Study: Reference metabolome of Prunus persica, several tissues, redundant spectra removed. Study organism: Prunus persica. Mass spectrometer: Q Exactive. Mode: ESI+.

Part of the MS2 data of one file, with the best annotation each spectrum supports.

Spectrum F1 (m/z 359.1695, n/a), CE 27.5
69.0341:69 = C4H5O+ / 85.0289:166 = C4H5O2+ / 93.0702:115 = C7H9+ / 105.0701:123 = C8H9+ / 107.0857:633 = C8H11+ / 119.0856:84 = C9H11+ / 121.1012:104 = C9H13+ / 133.1010:362 = C10H13+ / 149.0958:66 = C10H13O+ / 151.1116:131 = C10H15O+ / 161.0958:87 = C11H13O+ / 167.1064:213 = C10H15O2+ / 179.1064:283 = C11H15O2+ / 197.1169:999 = C11H17O3+
Annotation?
Likely formula C17H26O8 ([M+H]+, ion C17H27O8+). (p = 0.97)

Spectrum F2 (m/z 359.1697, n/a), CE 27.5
81.0340:118 = C5H5O+ / 81.0703:134 = C6H9+ / 93.0702:140 = C7H9+ / 95.0494:131 = C6H7O+ / 105.0702:132 = C8H9+ / 107.0857:156 = C8H11+ / 109.0650:255 = C7H9O+ / 109.1014:255 = C8H13+ / 133.1011:306 = C10H13+ / 137.0959:238 = C9H13O+ / 151.1115:352 = C10H15O+ / 161.0956:110 = C11H13O+ / 179.1063:999 = C11H15O2+ / 197.1169:888 = C11H17O3+
What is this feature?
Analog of icariside B5 (CC1=CC(=O)CC(C)(C)C1(O)CCC(C)OC1OC(CO)C(O)C(O)C1O); mass difference -30.0470, -C2H6. So [M+H]+ of C17H26O8. Treat the relationship as a lead only.

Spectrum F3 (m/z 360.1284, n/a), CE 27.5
69.0341:23 / 85.0288:57 = C4H5O2+ / 89.0389:35 / 107.0493:22 / 117.0335:63 = C8H5O+ / 135.0439:187 = C8H7O2+ / 145.0283:155 = C9H5O2+ / 163.0387:999 = C9H7O3+ / 181.0492:266 = C9H9O4+
Which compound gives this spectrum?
Ion formula C15H22NO9+; adduct and structure open. (p = 1.00)

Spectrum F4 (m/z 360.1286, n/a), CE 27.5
53.0394:45 = C4H5+ / 69.0341:76 = C4H5O+ / 79.0548:30 / 81.0340:181 = C5H5O+ / 85.0289:68 = C4H5O2+ / 95.0495:48 = C6H7O+ / 97.0288:92 = C5H5O2+ / 105.0337:999 = C7H5O+ / 109.0286:95 = C6H5O2+ / 123.0440:70 = C7H7O2+ / 127.0388:67 = C6H7O3+ / 163.1116:43 = C11H15O+ / 249.0753:242 = C13H13O5+ / 267.0857:88 = C13H15O6+
Which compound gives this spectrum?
Likely formula C15H18O9 ([M+NH4]+, ion C15H22NO9+). (p = 0.95).
Structure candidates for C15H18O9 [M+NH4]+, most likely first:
  O=C(O)COC1OC(COC(=O)c2ccccc2)C(O)C(O)C1O (in silico) (20%)
  not listed (80%)

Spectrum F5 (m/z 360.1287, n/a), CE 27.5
69.0341:34 / 85.0290:94 = C4H5O2+ / 89.0391:30 / 97.0287:29 / 107.0493:22 / 117.0336:51 = C8H5O+ / 127.0390:32 / 135.0440:178 = C8H7O2+ / 139.0387:23 / 145.0284:137 = C9H5O2+ / 163.0388:999 = C9H7O3+ / 181.0493:258 = C9H9O4+
Annotation?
[M+NH4]+ of C15H18O9: Glucocaffeic acid, O=C(O)C=Cc1ccc(OC2OC(CO)C(O)C(O)C2O)c(O)c1, or an isomer much like it. (p = 0.92).
Structure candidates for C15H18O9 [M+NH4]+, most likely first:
  Glucocaffeic acid, O=C(O)C=Cc1ccc(OC2OC(CO)C(O)C(O)C2O)c(O)c1 (22%)
  Caffeic acid 3-glucoside, O=C(O)C=Cc1ccc(O)c(OC2OC(CO)C(O)C(O)C2O)c1 (21%)
  Caffeic acid hexoside, O=C(C=Cc1ccc(O)c(O)c1)OC1OC(CO)C(O)C(O)C1O (11%)
  not listed (46%)

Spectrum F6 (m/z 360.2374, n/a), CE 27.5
55.0550:999 = C4H7+ / 59.0499:520 = C3H7O+ / 67.0549:946 = C5H7+ / 69.0705:882 = C5H9+ / 71.0498:574 = C4H7O+ / 79.0547:737 = C6H7+ / 81.0703:573 = C6H9+ / 83.0860:454 = C6H11+ / 91.0546:427 = C7H7+ / 93.0702:497 = C7H9+ / 95.0493:334 = C6H7O+ / 97.1015:636 = C7H13+ / 107.0857:429 = C8H11+ / 125.0960:403 = C8H13O+
Which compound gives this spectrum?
Likely formula C18H30O6 ([M+NH4]+, ion C18H34NO6+). (p = 0.95)

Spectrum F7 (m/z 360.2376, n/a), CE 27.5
55.0550:799 = C4H7+ / 59.0499:398 = C3H7O+ / 67.0549:840 = C5H7+ / 69.0705:999 = C5H9+ / 71.0497:680 = C4H7O+ / 79.0548:770 = C6H7+ / 81.0704:658 = C6H9+ / 83.0860:400 = C6H11+ / 91.0545:450 = C7H7+ / 93.0702:519 = C7H9+ / 95.0859:367 = C7H11+ / 97.0650:351 = C6H9O+ / 97.1015:489 = C7H13+ / 105.0701:350 = C8H9+
Best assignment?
Likely formula C18H30O6 ([M+NH4]+, ion C18H34NO6+). (p = 0.96)

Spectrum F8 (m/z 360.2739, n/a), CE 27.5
55.0550:343 = C4H7+ / 67.0549:504 = C5H7+ / 69.0705:353 = C5H9+ / 71.0497:999 = C4H7O+ / 79.0547:441 = C6H7+ / 81.0704:553 = C6H9+ / 91.0546:301 = C7H7+ / 93.0702:436 = C7H9+ / 95.0858:319 = C7H11+ / 97.1015:280 = C7H13+ / 105.0701:291 = C8H9+ / 107.0858:387 = C8H11+ / 227.1638:416 = C13H23O3+ / 275.1999:420 = C18H27O2+
What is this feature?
Likely formula C19H34O5 ([M+NH4]+, ion C19H38NO5+). (p = 0.96)

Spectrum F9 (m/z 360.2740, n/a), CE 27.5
55.0550:574 = C4H7+ / 67.0549:999 = C5H7+ / 69.0705:479 = C5H9+ / 71.0497:884 = C4H7O+ / 79.0547:842 = C6H7+ / 81.0704:565 = C6H9+ / 93.0702:956 = C7H9+ / 95.0858:358 = C7H11+ / 97.1015:437 = C7H13+ / 107.0858:619 = C8H11+ / 109.1014:807 = C8H13+ / 121.1012:457 = C9H13+ / 173.1171:810 = C9H17O3+ / 275.1997:387
Best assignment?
Likely formula C19H34O5 ([M+NH4]+, ion C19H38NO5+). (p = 0.94)

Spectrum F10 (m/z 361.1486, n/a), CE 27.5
69.0340:41 = C4H5O+ / 79.0547:111 = C6H7+ / 81.0703:41 = C6H9+ / 85.0289:75 = C4H5O2+ / 91.0545:78 = C7H7+ / 93.0702:212 = C7H9+ / 95.0494:41 = C6H7O+ / 121.0648:281 = C8H9O+ / 123.0804:96 = C8H11O+ / 137.0595:158 / 139.0750:205 = C8H11O2+ / 149.0595:91 = C9H9O2+ / 167.0700:999 = C9H11O3+ / 199.0965:190 = C10H15O4+
Annotation?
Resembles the [M+H]+ spectrum of Verbenalin (COC(=O)C1=COC(OC2OC(CO)C(O)C(O)C2O)C2C(C)CC(=O)C12, m/z 389.1442); the precursor differs by -CO. That gives C16H24O9 ([M+H]+). Treat the relationship as a lead only.

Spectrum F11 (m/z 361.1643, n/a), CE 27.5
79.0547:311 = C6H7+ / 91.0545:574 = C7H7+ / 107.0494:664 = C7H7O+ / 121.0648:447 = C8H9O+ / 129.0698:563 = C10H9+ / 137.0597:397 = C8H9O2+ / 161.0594:999 = C10H9O2+ / 161.0959:327 = C11H13O+ / 163.0751:317 = C10H11O2+ / 167.0702:843 = C9H11O3+ / 181.0854:862 = C10H13O3+ / 189.0905:881 = C12H13O2+ / 285.1113:322 / 361.1642:354 = C20H25O6+ precursor
What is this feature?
Ion formula C20H25O6+; adduct and structure open. (p = 1.00)

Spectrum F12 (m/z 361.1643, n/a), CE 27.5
79.0548:339 = C6H7+ / 91.0547:471 = C7H7+ / 105.0337:410 = C7H5O+ / 107.0494:570 = C7H7O+ / 121.0649:341 = C8H9O+ / 129.0698:547 = C10H9+ / 137.0594:304 = C8H9O2+ / 157.0649:323 = C11H9O+ / 161.0594:511 = C10H9O2+ / 167.0703:999 = C9H11O3+ / 181.0856:986 = C10H13O3+ / 189.0906:789 = C12H13O2+ / 285.1117:406 = C17H17O4+ / 317.1381:300 = C18H21O5+
What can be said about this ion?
Ion formula C20H25O6+; adduct and structure open. (p = 1.00)
